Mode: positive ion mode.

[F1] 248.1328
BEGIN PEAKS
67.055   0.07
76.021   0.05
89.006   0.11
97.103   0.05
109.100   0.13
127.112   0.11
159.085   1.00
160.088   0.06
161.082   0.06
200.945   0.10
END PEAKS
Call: Composition C11H22NO3S+; not identified further. Class: Carboxylic acids and derivatives. Retention 199 s.
Annotated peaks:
  67.055: C5H7+
  76.021: C2H6NS+
  89.006: C3H5OS+
  127.112: C8H15O+
  159.085: C8H15OS+ loss of C3H7NO2

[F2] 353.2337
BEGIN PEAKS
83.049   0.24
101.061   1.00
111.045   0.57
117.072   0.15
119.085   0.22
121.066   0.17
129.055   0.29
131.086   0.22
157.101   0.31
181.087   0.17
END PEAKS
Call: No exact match. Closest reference: 6-beta-Prostaglandin I1, CCCCCC(O)C=CC1C(O)CC2OC(CCCCC(=O)O)CC21 ([M+H]+ 355.2479), shifted by -2.0157 (-H2). So [M+H]+ of C20H32O5. The scaffold is a hypothesis. Retention 249 s.
Annotated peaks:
  101.061: C5H9O2+
  111.045: C6H7O2+
  119.085: C9H11+
  129.055: C6H9O3+
  131.086: C10H11+
  157.101: C12H13+

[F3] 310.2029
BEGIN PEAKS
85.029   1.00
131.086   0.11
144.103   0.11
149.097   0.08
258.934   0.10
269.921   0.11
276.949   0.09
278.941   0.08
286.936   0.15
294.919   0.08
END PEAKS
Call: Lipid: CAR 10:3 (C17H27NO4, [M+H]+). Retention 248 s.
Annotated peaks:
  85.029: C4H5O2+
  131.086: C10H11+
  144.103: C7H14NO2+
  149.097: C10H13O+

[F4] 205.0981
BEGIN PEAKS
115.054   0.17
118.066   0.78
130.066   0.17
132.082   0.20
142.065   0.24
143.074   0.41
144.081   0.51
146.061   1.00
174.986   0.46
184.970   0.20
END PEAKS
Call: Ion C11H13N2O2+, likely [M+H]+ of C11H12N2O2; structure open. Retention 48 s.
Candidates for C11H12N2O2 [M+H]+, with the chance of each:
  Tryptophan, NC(Cc1c[nH]c2ccccc12)C(=O)O, p=0.22
  something else, p=0.78
Annotated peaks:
  115.054: C9H7+ loss of C2H6N2O2
  118.066: C8H8N+ loss of C3H5NO2
  130.066: C9H8N+ loss of C2H5NO2
  132.082: C9H10N+ loss of C2H3NO2
  142.065: C10H8N+ loss of CH5NO2
  143.074: C10H9N+•
  144.081: C10H10N+ loss of CH3NO2
  146.061: C9H8NO+ loss of C2H5NO

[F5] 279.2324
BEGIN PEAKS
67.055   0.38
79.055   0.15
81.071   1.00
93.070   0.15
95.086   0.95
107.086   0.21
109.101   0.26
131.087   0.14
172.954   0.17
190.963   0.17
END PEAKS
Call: Composition C18H31O2+; not identified further. Class: Fatty Acyls. Retention 392 s.
Annotated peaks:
  67.055: C5H7+
  79.055: C6H7+
  81.071: C6H9+
  93.070: C7H9+
  95.086: C7H11+
  107.086: C8H11+
  109.101: C8H13+

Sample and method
Source: Mus musculus
Acquired on: impact
Preparation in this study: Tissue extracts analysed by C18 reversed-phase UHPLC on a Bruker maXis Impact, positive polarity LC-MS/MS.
Material: uterus
Treatment: Trichomonas colonization
Method: C18 RP-UHPLC positive maXis Impact
Keywords: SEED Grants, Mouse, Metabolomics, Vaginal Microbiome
